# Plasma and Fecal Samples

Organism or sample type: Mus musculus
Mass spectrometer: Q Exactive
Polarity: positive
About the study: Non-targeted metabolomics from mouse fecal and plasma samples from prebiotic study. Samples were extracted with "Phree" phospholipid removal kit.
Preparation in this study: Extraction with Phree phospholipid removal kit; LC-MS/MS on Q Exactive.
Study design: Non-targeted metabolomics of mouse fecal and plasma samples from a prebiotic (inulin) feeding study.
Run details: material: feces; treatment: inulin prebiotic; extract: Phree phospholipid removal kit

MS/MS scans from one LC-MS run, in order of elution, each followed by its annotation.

spec = Spectrum(spectrum=1, prec_mz=323.2226, precursor_charge="1+", rt_sec=422, Mz=[81.0706, 93.0705, 95.0861, 97.1018, 107.0860, 109.1016, 119.0859, 121.1016, 125.0964, 193.1225, 273.1852, 291.1956, 305.2115, 323.2239], rel=[61, 59, 60, 41, 55, 42, 39, 82, 45, 60, 100, 93, 47, 38], label=["C6H9+", "C7H9+", "C7H11+", "C7H13+", "C8H11+", "C8H13+", "C9H11+", "C9H13+", "C8H13O+", "C12H17O2+", "C18H25O2+", "C18H27O3+", "C19H29O3+", "C19H31O4+ precursor"])
Result: The ion is C19H31O4+.

spec = Spectrum(spectrum=2, prec_mz=428.2629, precursor_charge="1+", rt_sec=422, Mz=[125.0965, 163.1120, 170.1178, 198.1491, 208.1334, 227.1277, 240.1595, 350.2331, 368.2437, 378.2280, 396.2385, 410.2536, 410.3254, 428.2658], rel=[11, 9, 23, 13, 9, 13, 14, 11, 16, 16, 23, 50, 10, 100], label=["C8H13O+", "C11H15O+", "C9H16NO2+", "C11H20NO2+", "C12H18NO2+", "C12H19O4+", "C13H22NO3+", "C20H32NO4+", "C20H34NO5+", "C21H32NO5+", "C21H34NO6+", "C22H36NO6+", "", "C22H38NO7+ precursor"])
Result: The ion is C22H38NO7+.

spec = Spectrum(spectrum=3, prec_mz=341.2695, precursor_charge="1+", rt_sec=424, Mz=[81.0706, 83.0862, 93.0705, 95.0497, 95.0861, 107.0860, 109.0653, 109.1017, 111.0809, 121.1016, 143.0705, 149.1327, 209.1904, 305.2482], rel=[23, 10, 14, 23, 20, 11, 100, 13, 9, 20, 7, 10, 7, 8], label=["C6H9+", "C6H11+", "C7H9+", "C6H7O+", "C7H11+", "C8H11+", "C7H9O+", "C8H13+", "C7H11O+", "C9H13+", "C7H11O3+", "C11H17+", "C14H25O+", "C20H33O2+"])
Result: The ion is C20H37O4+.

spec = Spectrum(spectrum=4, prec_mz=413.3047, precursor_charge="1+", rt_sec=424, Mz=[95.0861, 97.1018, 145.1014, 147.1170, 159.1170, 197.1328, 211.1484, 252.1875, 253.1953, 270.1981, 271.2058, 377.2836, 395.2946, 413.3036], rel=[20, 15, 17, 15, 20, 16, 46, 20, 71, 21, 32, 15, 100, 53], label=["C7H11+", "", "C11H13+", "C11H15+", "C12H15+", "C15H17+", "C16H19+", "C19H24+•", "C19H25+", "", "", "C27H37O+", "C27H39O2+", "C27H41O3+ precursor"])
Result: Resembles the [M+H-2H2O]+ spectrum of trihydroxycholestanoic acid (CC(CCCC(C)C1CCC2C3C(O)CC4CC(O)CCC4(C)C3CC(O)C12C)C(=O)O, m/z 415.3207); the precursor differs by -H2. 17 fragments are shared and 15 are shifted. Ion formula C27H41O3+. The scaffold is a hypothesis.

spec = Spectrum(spectrum=5, prec_mz=480.3159, precursor_charge="1+", rt_sec=424, Mz=[75.0271, 92.0535, 209.1329, 227.1433, 235.1486, 253.1590, 307.2423, 317.2267, 335.2372, 353.2476, 426.2826, 444.2934, 462.3032, 480.3155], rel=[100, 26, 15, 17, 10, 10, 8, 32, 61, 23, 32, 50, 61, 36], label=["C3H7S+", "C3H10NS+", "C16H17+", "C16H19O+", "C18H19+", "C18H21O+", "", "C24H29+", "C24H31O+", "C24H33O2+", "C27H40NOS+", "C27H42NO2S+", "C27H44NO3S+", "C27H46NO4S+ precursor"])
Result: C27H46NO4S+; most likely C27H45NO4S as [M+H]+. No structure assigned. Likely class: Steroids and steroid derivatives.
Structure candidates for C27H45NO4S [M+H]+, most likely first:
- CSCCNC(=O)CCC(C)C1CCC2C3C(O)CC4CC(O)CCC4(C)C3CC(=O)C12C (in silico) (0.14)
- something else (0.86)

spec = Spectrum(spectrum=6, prec_mz=400.3441, precursor_charge="1+", rt_sec=426, Mz=[86.0607, 104.0711, 114.1282, 142.1228, 184.2062, 196.2064, 198.1855, 212.1648, 214.2168, 286.2377, 295.2270, 364.3217, 382.3322, 400.3427], rel=[4, 4, 18, 12, 8, 6, 5, 4, 28, 4, 4, 7, 60, 100], label=["C4H8NO+", "C4H10NO2+", "C7H16N+", "C8H16NO+", "C12H26N+", "C13H26N+", "C12H24NO+", "C12H22NO2+", "C13H28NO+", "C16H32NO3+", "", "C23H42NO2+", "C23H44NO3+", "C23H46NO4+ precursor"])
Result: The ion is best explained as C23H46NO4+.

spec = Spectrum(spectrum=7, prec_mz=313.2377, precursor_charge="1+", rt_sec=426, Mz=[81.0705, 93.0704, 95.0861, 99.0809, 107.0860, 109.1016, 135.1169, 141.1275, 151.1119, 161.1326, 163.1118, 169.1224, 277.2163, 295.2268], rel=[16, 15, 14, 32, 13, 16, 15, 59, 12, 12, 16, 27, 67, 100], label=["C6H9+", "C7H9+", "C7H11+", "C6H11O+", "C8H11+", "C8H13+", "C10H15+", "", "C10H15O+", "C12H17+", "C11H15O+", "C10H17O2+", "C18H29O2+", "C18H31O3+"])
Result: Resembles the [M+H]+ spectrum of FA 18:2;O (m/z 297.2424); the precursor differs by +O. (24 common, 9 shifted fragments) Ion C18H33O4+, neutral C18H32O4. Most simply an extra oxygen (hydroxylated or oxidized form), position undetermined. The formula is firmer than the structure.

spec = Spectrum(spectrum=8, prec_mz=241.1439, precursor_charge="1+", rt_sec=427, Mz=[79.0549, 81.0706, 93.0705, 95.0861, 107.0497, 107.0860, 119.0859, 121.1016, 135.1171, 145.1014, 163.1119, 181.1225, 209.1172, 227.1280], rel=[5, 5, 10, 15, 4, 10, 5, 9, 37, 18, 61, 13, 5, 100], label=["C6H7+", "C6H9+", "C7H9+", "C7H11+", "", "C8H11+", "C9H11+", "C9H13+", "C10H15+", "C11H13+", "C11H15O+", "C11H17O2+", "C12H17O3+", "C12H19O4+"])
Result: C13H21O4+; most likely C13H20O4 as [M+H]+. No structure assigned.

spec = Spectrum(spectrum=9, prec_mz=405.2636, precursor_charge="1+", rt_sec=429, Mz=[95.0861, 105.0704, 107.0860, 133.1014, 135.1170, 145.1013, 147.1170, 159.1170, 323.2365, 341.2472, 351.2320, 359.2584, 369.2427, 387.2533], rel=[31, 91, 32, 30, 26, 37, 32, 28, 34, 90, 59, 37, 93, 100], label=["C7H11+", "C8H9+", "C8H11+", "C10H13+", "C10H15+", "C11H13+", "C11H15+", "C12H15+", "C23H31O+", "C23H33O2+", "C24H31O2+", "C23H35O3+", "C24H33O3+", "C24H35O4+"])
Result: C24H37O5+; most likely C24H36O5 as [M+H]+. No structure assigned. Likely class: Steroids and steroid derivatives.
Structure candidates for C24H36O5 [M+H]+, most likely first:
- 6,7-diketolithocholic acid, CC(CCC(=O)O)C1CCC2C3C(=O)C(=O)C4CC(O)CCC4(C)C3CCC12C (0.05)
- CC(CCC(=O)O)C1CCC2C3CCC4CC(O)C(=O)C(=O)C4(C)C3CCC12C (0.04)
- 2beta,3beta-Dihydroxy-6-oxo-5alpha-chol-7-en-24-oic acid, CC(CCC(=O)O)C1CCC2C3=CC(=O)C4CC(O)C(O)CC4(C)C3CCC21C (0.04)
- something else (0.87)

spec = Spectrum(spectrum=10, prec_mz=423.2759, precursor_charge="1+", rt_sec=434, Mz=[93.0705, 95.0861, 105.0704, 107.0860, 135.1170, 145.1014, 147.1170, 159.1170, 323.2371, 341.2477, 351.2321, 369.2427, 405.2640, 423.2755], rel=[13, 14, 7, 8, 7, 10, 8, 8, 13, 25, 17, 9, 100, 11], label=["C7H9+", "C7H11+", "C8H9+", "C8H11+", "C10H15+", "C11H13+", "C11H15+", "C12H15+", "C23H31O+", "C23H33O2+", "C24H31O2+", "C24H33O3+", "C24H37O5+", "C24H39O6+ precursor"])
Result: C24H39O6+; most likely C24H38O6 as [M+H]+. No structure assigned.

spec = Spectrum(spectrum=11, prec_mz=307.2262, precursor_charge="1+", rt_sec=434, Mz=[81.0706, 93.0704, 95.0497, 95.0861, 97.0654, 105.0704, 107.0860, 111.0809, 119.0859, 145.1012, 151.1119, 163.1119, 275.2006, 307.2267], rel=[34, 26, 39, 36, 28, 26, 39, 91, 27, 26, 60, 28, 100, 70], label=["C6H9+", "C7H9+", "C6H7O+", "C7H11+", "C6H9O+", "C8H9+", "C8H11+", "C7H11O+", "C9H11+", "C11H13+", "C10H15O+", "C11H15O+", "C18H27O2+", "C19H31O3+ precursor"])
Result: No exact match. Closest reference: FA 18:2;O3 ([M+H-2H2O]+ 293.2111), shifted by +14.0157 (+CH2). 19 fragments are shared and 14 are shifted. Ion formula C19H31O3+. The formula is firmer than the structure.

spec = Spectrum(spectrum=12, prec_mz=572.4037, precursor_charge="1+", rt_sec=435, Mz=[103.0759, 115.0758, 117.0914, 131.0706, 175.1334, 189.1124, 247.1535, 357.2788], rel=[17, 2, 11, 100, 4, 7, 2, 3], label=["C5H11O2+", "", "C6H13O2+", "C6H11O3+", "", "C9H17O4+", "", ""])
Result: C27H58NO11+; most likely C27H54O11 as [M+NH4]+. No structure assigned. Likely class: Organooxygen compounds.
Structure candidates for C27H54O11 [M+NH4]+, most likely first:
- CC(O)COC(C)COC(C)COC(C)COC(C)COC(C)COC(C)COC(C)COC(C)C(=O)O (in silico) (0.21)
- CC(O)COC(C)COC(C)COC(C)C(=O)OC(C)COC(C)COC(C)COC(C)COC(C)CO (0.06)
- CC(O)COC(C)COC(C)COC(C)COC(C)COC(C)COC(C)COC(C)COCCC(=O)O (0.04)
- something else (0.69)
